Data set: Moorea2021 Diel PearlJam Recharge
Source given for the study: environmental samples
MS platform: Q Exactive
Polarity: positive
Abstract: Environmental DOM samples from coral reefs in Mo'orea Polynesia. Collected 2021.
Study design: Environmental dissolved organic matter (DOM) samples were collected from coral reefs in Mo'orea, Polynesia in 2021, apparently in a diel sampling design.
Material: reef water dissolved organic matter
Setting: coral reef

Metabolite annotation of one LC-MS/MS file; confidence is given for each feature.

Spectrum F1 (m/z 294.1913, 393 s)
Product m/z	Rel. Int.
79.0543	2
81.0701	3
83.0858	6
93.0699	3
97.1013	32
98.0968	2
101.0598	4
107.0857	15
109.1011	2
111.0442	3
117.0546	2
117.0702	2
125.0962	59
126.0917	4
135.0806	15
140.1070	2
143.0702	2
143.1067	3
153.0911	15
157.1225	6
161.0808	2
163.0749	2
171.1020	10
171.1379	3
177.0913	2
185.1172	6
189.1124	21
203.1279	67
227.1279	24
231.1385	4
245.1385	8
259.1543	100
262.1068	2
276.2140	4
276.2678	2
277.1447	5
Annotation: C13H28NO6+; most likely C13H24O6 as [M+NH4]+. No structure assigned. (p = 0.97).
Fragment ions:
- 259.1543: C13H23O5+ (loss of H2O + NH3)
- 245.1385: C12H21O5+ (loss of CH7NO)
- 227.1279: C12H19O4+ (loss of CH9NO2)
- 203.1279: C10H19O4+ (loss of C3H9NO2)
- 189.1124: C9H17O4+
- 185.1172: C10H17O3+
- 157.1225: C9H17O2+
- 153.0911: C9H13O2+
- 135.0806: C9H11O+
- 125.0962: C8H13O+
- 107.0857: C8H11+
- 97.1013: C7H13+
- 83.0858: C6H11+
Chance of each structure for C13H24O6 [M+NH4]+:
- 9-O-(2,3-dihydroxypropyl) 1-O-methyl nonanedioate, COC(=O)CCCCCCCC(=O)OCC(O)CO (in silico), p=9%
- COC(=O)CCCCCCCC(=O)OC(CO)CO (in silico), p=3%
- other, p=88%

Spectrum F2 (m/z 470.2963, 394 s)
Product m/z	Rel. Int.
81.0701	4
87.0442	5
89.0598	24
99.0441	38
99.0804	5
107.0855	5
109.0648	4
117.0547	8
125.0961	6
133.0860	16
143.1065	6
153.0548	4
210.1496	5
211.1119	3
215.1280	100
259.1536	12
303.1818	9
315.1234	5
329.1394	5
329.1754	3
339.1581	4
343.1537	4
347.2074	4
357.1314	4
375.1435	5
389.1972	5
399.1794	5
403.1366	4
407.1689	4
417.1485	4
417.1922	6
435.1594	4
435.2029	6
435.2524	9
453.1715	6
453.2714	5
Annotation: C21H44NO10+; most likely C21H40O10 as [M+NH4]+. No structure assigned. (p = 0.93).
Fragment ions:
- 215.1280: C11H19O4+
- 210.1496: C12H20NO2+
- 153.0548: C8H9O3+
- 143.1065: C8H15O2+
- 133.0860: C6H13O3+
- 125.0961: C8H13O+
- 117.0547: C5H9O3+
- 109.0648: C7H9O+
- 107.0855: C8H11+
- 99.0804: C6H11O+
- 99.0441: C5H7O2+
- 89.0598: C4H9O2+
- 87.0442: C4H7O2+

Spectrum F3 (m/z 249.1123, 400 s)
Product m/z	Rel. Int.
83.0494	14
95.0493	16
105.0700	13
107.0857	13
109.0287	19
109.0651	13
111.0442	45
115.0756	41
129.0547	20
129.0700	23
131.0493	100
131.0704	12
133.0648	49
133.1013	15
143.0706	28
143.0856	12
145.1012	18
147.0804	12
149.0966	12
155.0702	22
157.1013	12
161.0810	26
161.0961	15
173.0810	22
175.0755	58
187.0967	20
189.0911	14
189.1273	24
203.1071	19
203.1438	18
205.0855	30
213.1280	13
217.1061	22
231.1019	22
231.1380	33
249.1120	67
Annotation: Composition C14H17O4+; not identified further. (p = 1.00).
Fragment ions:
- 249.1120: C14H17O4+ (precursor)
- 231.1019: C14H15O3+ (loss of H2O)
- 205.0855: C12H13O3+ (loss of C2H4O)
- 203.1071: C13H15O2+ (loss of CH2O2)
- 189.0911: C12H13O2+ (loss of C2H4O2)
- 175.0755: C11H11O2+ (loss of C3H6O2)
- 173.0810: C8H13O4+ (loss of C6H4)
- 161.0961: C11H13O+ (loss of C3H4O3)
- 161.0810: C7H13O4+ (loss of C7H4)
- 157.1013: C12H13+ (loss of C2H4O4)
- 155.0702: C8H11O3+ (loss of C6H6O)
- 149.0966: C10H13O+
- 147.0804: C10H11O+
- 145.1012: C11H13+
- 143.0856: C11H11+
- 143.0706: C7H11O3+
- 133.1013: C10H13+
- 133.0648: C9H9O+
- 131.0704: C6H11O3+
- 131.0493: C9H7O+
- 129.0700: C10H9+
- 129.0547: C6H9O3+
- 115.0756: C6H11O2+
- 111.0442: C6H7O2+
- 109.0651: C7H9O+
- 109.0287: C6H5O2+
- 107.0857: C8H11+
- 105.0700: C8H9+
- 95.0493: C6H7O+
- 83.0494: C5H7O+

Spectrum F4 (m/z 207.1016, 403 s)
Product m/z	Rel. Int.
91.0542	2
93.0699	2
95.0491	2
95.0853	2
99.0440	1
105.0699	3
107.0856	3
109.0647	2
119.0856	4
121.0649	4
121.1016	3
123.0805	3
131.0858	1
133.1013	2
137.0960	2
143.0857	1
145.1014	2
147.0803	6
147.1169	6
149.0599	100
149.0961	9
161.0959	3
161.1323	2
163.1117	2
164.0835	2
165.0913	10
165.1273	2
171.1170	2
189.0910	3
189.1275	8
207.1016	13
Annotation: Composition C12H15O3+; not identified further. (p = 1.00).
Fragment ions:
- 207.1016: C12H15O3+ (precursor)
- 165.0913: C10H13O2+ (loss of C2H2O)
- 149.0961: C10H13O+ (loss of C2H2O2)
- 149.0599: C9H9O2+ (loss of C3H6O)
- 147.0803: C10H11O+ (loss of C2H4O2)
- 121.0649: C8H9O+ (loss of C4H6O2)
- 119.0856: C9H11+ (loss of C3H4O3)

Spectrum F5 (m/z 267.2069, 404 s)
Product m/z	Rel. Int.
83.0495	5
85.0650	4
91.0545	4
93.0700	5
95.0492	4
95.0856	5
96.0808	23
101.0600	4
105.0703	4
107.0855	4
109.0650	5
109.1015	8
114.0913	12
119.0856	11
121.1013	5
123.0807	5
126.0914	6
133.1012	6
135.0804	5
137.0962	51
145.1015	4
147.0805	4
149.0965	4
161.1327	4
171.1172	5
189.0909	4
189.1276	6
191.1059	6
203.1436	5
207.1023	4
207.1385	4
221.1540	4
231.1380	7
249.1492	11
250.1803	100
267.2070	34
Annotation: Composition C15H27N2O2+; not identified further. (p = 0.97).
Fragment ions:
- 267.2070: C15H27N2O2+ (precursor)
- 250.1803: C15H24NO2+ (loss of NH3)
- 203.1436: C14H19O+ (loss of CH8N2O)
- 189.1276: C13H17O+ (loss of C2H10N2O)
- 171.1172: C13H15+ (loss of C2H12N2O2)
- 145.1015: C11H13+
- 137.0962: C9H13O+
- 135.0804: C9H11O+
- 133.1012: C10H13+
- 126.0914: C7H12NO+
- 123.0807: C8H11O+
- 121.1013: C9H13+
- 119.0856: C9H11+
- 114.0913: C6H12NO+
- 109.1015: C8H13+
- 109.0650: C7H9O+
- 107.0855: C8H11+
- 101.0600: C5H9O2+
- 96.0808: C6H10N+
- 95.0856: C7H11+
- 95.0492: C6H7O+
- 93.0700: C7H9+
- 91.0545: C7H7+
- 85.0650: C5H9O+
- 83.0495: C5H7O+

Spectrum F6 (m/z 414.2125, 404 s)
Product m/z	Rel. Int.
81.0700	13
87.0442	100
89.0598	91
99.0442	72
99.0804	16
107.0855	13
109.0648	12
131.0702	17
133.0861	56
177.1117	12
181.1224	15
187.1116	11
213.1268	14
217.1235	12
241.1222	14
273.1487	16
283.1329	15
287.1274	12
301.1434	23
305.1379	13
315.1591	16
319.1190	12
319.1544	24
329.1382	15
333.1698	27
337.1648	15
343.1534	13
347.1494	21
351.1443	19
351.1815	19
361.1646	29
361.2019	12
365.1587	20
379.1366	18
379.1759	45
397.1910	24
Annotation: C20H32NO8+; most likely C20H28O8 as [M+NH4]+. No structure assigned. (p = 0.96).
Fragment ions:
- 379.1759: C20H27O7+ (loss of H2O + NH3)
- 365.1587: C19H25O7+ (loss of CH7NO)
- 361.1646: C20H25O6+ (loss of 2 H2O + NH3)
- 351.1815: C19H27O6+ (loss of CH5NO2)
- 351.1443: C18H23O7+ (loss of C2H9NO)
- 347.1494: C19H23O6+ (loss of CH9NO2)
- 343.1534: C20H23O5+ (loss of H9NO3)
- 337.1648: C18H25O6+ (loss of C2H7NO2)
- 333.1698: C19H25O5+ (loss of CH7NO3)
- 329.1382: C19H21O5+ (loss of CH11NO3)
- 319.1544: C18H23O5+ (loss of C2H9NO3)
- 315.1591: C19H23O4+ (loss of CH9NO4)
- 305.1379: C17H21O5+
- 301.1434: C18H21O4+
- 287.1274: C17H19O4+
- 283.1329: C18H19O3+
- 273.1487: C17H21O3+
- 213.1268: C15H17O+
- 187.1116: C13H15O+
- 181.1224: C11H17O2+
- 177.1117: C8H17O4+
- 133.0861: C6H13O3+
- 131.0702: C6H11O3+
- 109.0648: C7H9O+
- 107.0855: C8H11+
- 99.0804: C6H11O+
- 99.0442: C5H7O2+
- 89.0598: C4H9O2+
- 87.0442: C4H7O2+
- 81.0700: C6H9+

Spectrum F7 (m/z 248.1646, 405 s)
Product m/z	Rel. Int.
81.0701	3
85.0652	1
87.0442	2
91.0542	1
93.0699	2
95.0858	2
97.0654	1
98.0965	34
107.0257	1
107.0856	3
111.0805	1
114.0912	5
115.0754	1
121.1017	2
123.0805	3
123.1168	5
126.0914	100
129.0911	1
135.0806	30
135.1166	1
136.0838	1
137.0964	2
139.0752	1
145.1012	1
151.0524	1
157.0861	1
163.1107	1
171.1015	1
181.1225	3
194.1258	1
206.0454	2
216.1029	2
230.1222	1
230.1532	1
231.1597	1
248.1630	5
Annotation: Composition C15H22NO2+; not identified further. (p = 0.99).
Fragment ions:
- 248.1630: C15H22NO2+ (precursor)
- 135.0806: C9H11O+
- 126.0914: C7H12NO+
- 123.1168: C9H15+
- 114.0912: C6H12NO+
- 98.0965: C6H12N+

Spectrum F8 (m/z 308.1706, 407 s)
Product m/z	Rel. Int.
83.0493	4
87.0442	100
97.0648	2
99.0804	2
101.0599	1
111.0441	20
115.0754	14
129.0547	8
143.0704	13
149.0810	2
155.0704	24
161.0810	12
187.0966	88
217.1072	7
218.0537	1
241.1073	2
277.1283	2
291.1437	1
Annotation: C13H26NO7+; most likely C13H22O7 as [M+NH4]+. No structure assigned. (p = 0.99).
Fragment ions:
- 217.1072: C10H17O5+ (loss of C3H9NO2)
- 187.0966: C9H15O4+
- 161.0810: C7H13O4+
- 155.0704: C8H11O3+
- 143.0704: C7H11O3+
- 129.0547: C6H9O3+
- 115.0754: C6H11O2+
- 111.0441: C6H7O2+
- 87.0442: C4H7O2+
Chance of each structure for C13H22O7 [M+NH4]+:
- COC(=O)CCCCC(=O)OCCOCCOC(C)=O (in silico), p=11%
- other, p=89%

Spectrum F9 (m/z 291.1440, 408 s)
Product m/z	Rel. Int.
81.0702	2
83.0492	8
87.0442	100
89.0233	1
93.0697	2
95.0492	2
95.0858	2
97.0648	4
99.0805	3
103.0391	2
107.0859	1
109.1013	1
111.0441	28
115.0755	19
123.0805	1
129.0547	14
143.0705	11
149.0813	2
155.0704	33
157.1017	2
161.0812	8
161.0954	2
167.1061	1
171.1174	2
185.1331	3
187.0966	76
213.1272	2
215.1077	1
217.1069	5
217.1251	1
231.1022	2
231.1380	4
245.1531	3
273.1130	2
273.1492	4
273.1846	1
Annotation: C13H23O7+; most likely C13H22O7 as [M+H]+. No structure assigned. (p = 0.97).
Fragment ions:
- 217.1069: C10H17O5+ (loss of C3H6O2)
- 187.0966: C9H15O4+
- 161.0812: C7H13O4+
- 155.0704: C8H11O3+
- 143.0705: C7H11O3+
- 129.0547: C6H9O3+
- 115.0755: C6H11O2+
- 111.0441: C6H7O2+
- 87.0442: C4H7O2+
- 83.0492: C5H7O+

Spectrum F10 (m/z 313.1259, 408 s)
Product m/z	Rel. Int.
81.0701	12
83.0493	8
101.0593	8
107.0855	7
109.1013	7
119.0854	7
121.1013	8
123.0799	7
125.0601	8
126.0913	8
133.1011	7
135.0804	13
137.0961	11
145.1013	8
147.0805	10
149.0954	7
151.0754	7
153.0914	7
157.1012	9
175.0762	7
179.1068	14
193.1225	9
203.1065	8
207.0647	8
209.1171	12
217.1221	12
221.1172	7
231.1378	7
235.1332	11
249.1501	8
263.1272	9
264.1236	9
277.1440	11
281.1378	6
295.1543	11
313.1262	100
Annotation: C13H22NaO7+; most likely C13H22O7 as [M+Na]+. No structure assigned. Another ion of the same compound would help confirm this. (p = 0.93).
Fragment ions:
- 313.1262: C13H22NaO7+ (precursor)
- 221.1172: C13H17O3+ (loss of H5NaO4)
- 209.1171: C12H17O3+
- 207.0647: C11H11O4+
- 193.1225: C12H17O2+
- 179.1068: C11H15O2+
- 175.0762: C11H11O2+
- 157.1012: C12H13+
- 153.0914: C9H13O2+
- 151.0754: C9H11O2+
- 149.0954: C10H13O+
- 147.0805: C10H11O+
- 145.1013: C11H13+
- 137.0961: C9H13O+
- 135.0804: C9H11O+
- 133.1011: C10H13+
- 125.0601: C7H9O2+
- 123.0799: C8H11O+
- 121.1013: C9H13+
- 119.0854: C9H11+
- 109.1013: C8H13+
- 107.0855: C8H11+
- 101.0593: C5H9O2+
- 83.0493: C5H7O+
- 81.0701: C6H9+

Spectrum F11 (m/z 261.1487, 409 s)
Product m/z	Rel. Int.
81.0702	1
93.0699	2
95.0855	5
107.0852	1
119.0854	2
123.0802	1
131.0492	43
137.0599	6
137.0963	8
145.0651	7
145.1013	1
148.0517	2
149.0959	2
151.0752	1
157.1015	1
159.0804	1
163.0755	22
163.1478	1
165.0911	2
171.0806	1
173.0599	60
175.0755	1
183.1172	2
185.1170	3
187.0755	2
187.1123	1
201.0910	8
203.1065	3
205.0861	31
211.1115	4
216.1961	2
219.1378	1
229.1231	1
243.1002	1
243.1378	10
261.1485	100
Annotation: Composition C16H21O3+; not identified further. (p = 1.00).
Fragment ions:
- 261.1485: C16H21O3+ (precursor)
- 243.1378: C16H19O2+ (loss of H2O)
- 211.1115: C15H15O+ (loss of CH6O2)
- 205.0861: C12H13O3+ (loss of C4H8)
- 203.1065: C13H15O2+ (loss of C3H6O)
- 201.0910: C13H13O2+ (loss of C3H8O)
- 185.1170: C10H17O3+ (loss of C6H4)
- 173.0599: C11H9O2+ (loss of C5H12O)
- 165.0911: C10H13O2+ (loss of C6H8O)
- 163.0755: C10H11O2+ (loss of C6H10O)
- 145.0651: C10H9O+
- 137.0963: C9H13O+
- 137.0599: C8H9O2+
- 131.0492: C9H7O+
- 95.0855: C7H11+
- 93.0699: C7H9+

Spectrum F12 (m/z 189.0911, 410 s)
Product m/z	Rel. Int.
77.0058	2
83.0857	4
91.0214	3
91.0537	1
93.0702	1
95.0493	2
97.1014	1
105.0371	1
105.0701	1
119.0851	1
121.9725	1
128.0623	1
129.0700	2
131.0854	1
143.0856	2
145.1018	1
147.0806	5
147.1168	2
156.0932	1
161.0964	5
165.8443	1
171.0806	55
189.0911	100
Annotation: Composition C12H13O2+; not identified further. (p = 1.00).
Fragment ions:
- 189.0911: C12H13O2+ (precursor)
- 171.0806: C12H11O+ (loss of H2O)
- 161.0964: C11H13O+ (loss of CO)
- 147.0806: C10H11O+ (loss of C2H2O)
- 143.0856: C11H11+ (loss of CH2O2)
- 95.0493: C6H7O+ (loss of C6H6O)

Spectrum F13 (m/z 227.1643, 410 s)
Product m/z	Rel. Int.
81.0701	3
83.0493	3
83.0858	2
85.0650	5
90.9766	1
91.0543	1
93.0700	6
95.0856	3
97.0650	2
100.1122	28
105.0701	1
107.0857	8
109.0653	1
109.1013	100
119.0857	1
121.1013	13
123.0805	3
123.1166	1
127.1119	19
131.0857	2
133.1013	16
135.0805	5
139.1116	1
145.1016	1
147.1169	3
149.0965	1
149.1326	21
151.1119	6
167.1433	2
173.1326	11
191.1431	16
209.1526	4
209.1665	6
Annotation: Composition C13H23O3+; not identified further. (p = 1.00).
Fragment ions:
- 191.1431: C13H19O+ (loss of 2 H2O)
- 173.1326: C13H17+ (loss of 3 H2O)
- 151.1119: C10H15O+ (loss of C3H8O2)
- 149.1326: C11H17+ (loss of C2H6O3)
- 133.1013: C10H13+ (loss of C3H10O3)
- 127.1119: C8H15O+
- 121.1013: C9H13+
- 109.1013: C8H13+
- 107.0857: C8H11+
- 93.0700: C7H9+
- 85.0650: C5H9O+

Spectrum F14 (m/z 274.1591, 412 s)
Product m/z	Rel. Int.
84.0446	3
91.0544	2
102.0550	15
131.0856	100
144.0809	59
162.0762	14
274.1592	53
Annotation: C20H20N+; most likely C20H19N as [M+H]+. No structure assigned. (p = 0.94).
Fragment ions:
- 274.1592: C20H20N+ (precursor)
- 144.0809: C10H10N+
- 131.0856: C10H11+

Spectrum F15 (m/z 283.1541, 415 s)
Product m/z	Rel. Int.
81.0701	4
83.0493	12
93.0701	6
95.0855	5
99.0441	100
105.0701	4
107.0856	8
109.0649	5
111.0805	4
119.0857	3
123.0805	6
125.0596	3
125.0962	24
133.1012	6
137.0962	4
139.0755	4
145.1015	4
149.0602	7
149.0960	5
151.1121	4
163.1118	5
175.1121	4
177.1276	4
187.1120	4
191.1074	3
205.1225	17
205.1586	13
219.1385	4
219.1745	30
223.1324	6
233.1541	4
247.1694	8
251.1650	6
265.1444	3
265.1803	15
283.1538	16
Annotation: Composition C15H23O5+; not identified further. (p = 1.00).
Fragment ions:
- 283.1538: C15H23O5+ (precursor)
- 223.1324: C13H19O3+ (loss of C2H4O2)
- 205.1586: C14H21O+ (loss of CH2O4)
- 205.1225: C13H17O2+ (loss of C2H6O3)
- 163.1118: C11H15O+
- 149.0960: C10H13O+
- 149.0602: C9H9O2+
- 139.0755: C8H11O2+
- 137.0962: C9H13O+
- 133.1012: C10H13+
- 125.0962: C8H13O+
- 123.0805: C8H11O+
- 111.0805: C7H11O+
- 109.0649: C7H9O+
- 107.0856: C8H11+
- 105.0701: C8H9+
- 99.0441: C5H7O2+
- 95.0855: C7H11+
- 93.0701: C7H9+
- 83.0493: C5H7O+

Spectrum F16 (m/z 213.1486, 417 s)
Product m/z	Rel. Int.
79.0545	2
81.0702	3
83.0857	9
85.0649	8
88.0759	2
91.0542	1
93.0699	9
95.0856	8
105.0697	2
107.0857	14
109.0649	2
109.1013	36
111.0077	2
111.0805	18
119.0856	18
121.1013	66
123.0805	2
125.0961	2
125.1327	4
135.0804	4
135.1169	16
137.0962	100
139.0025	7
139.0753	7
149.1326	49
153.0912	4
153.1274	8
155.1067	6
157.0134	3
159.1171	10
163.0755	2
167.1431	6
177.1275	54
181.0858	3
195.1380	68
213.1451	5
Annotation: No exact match. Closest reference: Loliolide, CC1(C)CC(O)CC2(C)OC(=O)C=C12 ([M+H]+ 197.1172), shifted by +16.0313 (+CH4). That gives C12H20O3 ([M+H]+). The scaffold is a hypothesis.
Fragment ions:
- 195.1380: C12H19O2+ (loss of H2O)
- 177.1275: C12H17O+ (loss of 2 H2O)
- 167.1431: C11H19O+ (loss of CH2O2)
- 159.1171: C12H15+ (loss of 3 H2O)
- 153.1274: C10H17O+ (loss of C2H4O2)
- 153.0912: C9H13O2+ (loss of C3H8O)
- 149.1326: C11H17+ (loss of CH2O2 + H2O)
- 139.0753: C8H11O2+ (loss of C4H10O)
- 137.0962: C9H13O+ (loss of C3H8O2)
- 135.1169: C10H15+ (loss of C2H6O3)
- 135.0804: C9H11O+ (loss of C3H10O2)
- 125.1327: C9H17+ (loss of C3H4O3)
- 125.0961: C8H13O+ (loss of C4H8O2)
- 123.0805: C8H11O+ (loss of C4H10O2)
- 121.1013: C9H13+ (loss of C3H8O3)
- 119.0856: C9H11+ (loss of C3H10O3)
- 111.0805: C7H11O+
- 109.1013: C8H13+
- 109.0649: C7H9O+
- 107.0857: C8H11+
- 105.0697: C8H9+
- 95.0856: C7H11+
- 93.0699: C7H9+
- 91.0542: C7H7+
- 81.0702: C6H9+
- 79.0545: C6H7+

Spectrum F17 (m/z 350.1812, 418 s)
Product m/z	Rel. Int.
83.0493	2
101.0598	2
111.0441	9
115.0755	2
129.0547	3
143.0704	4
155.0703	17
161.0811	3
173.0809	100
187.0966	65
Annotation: C15H28NO8+; most likely C15H24O8 as [M+NH4]+. No structure assigned. (p = 0.99).
Fragment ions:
- 187.0966: C9H15O4+
- 173.0809: C8H13O4+
- 155.0703: C8H11O3+
- 111.0441: C6H7O2+

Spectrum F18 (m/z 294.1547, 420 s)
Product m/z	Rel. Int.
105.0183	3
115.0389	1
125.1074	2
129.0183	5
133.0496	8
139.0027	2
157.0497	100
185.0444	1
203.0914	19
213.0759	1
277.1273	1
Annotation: [M+NH4]+, C12H20O7, CCOC(=O)CC(O)(CC(=O)OCC)C(=O)OCC, Triethyl citrate [level 2].
Fragment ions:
- 203.0914: C9H15O5+ (loss of C3H9NO2)
- 157.0497: C7H9O4+
- 133.0496: C5H9O4+
- 129.0183: C5H5O4+
- 115.0389: C5H7O3+
- 105.0183: C3H5O4+
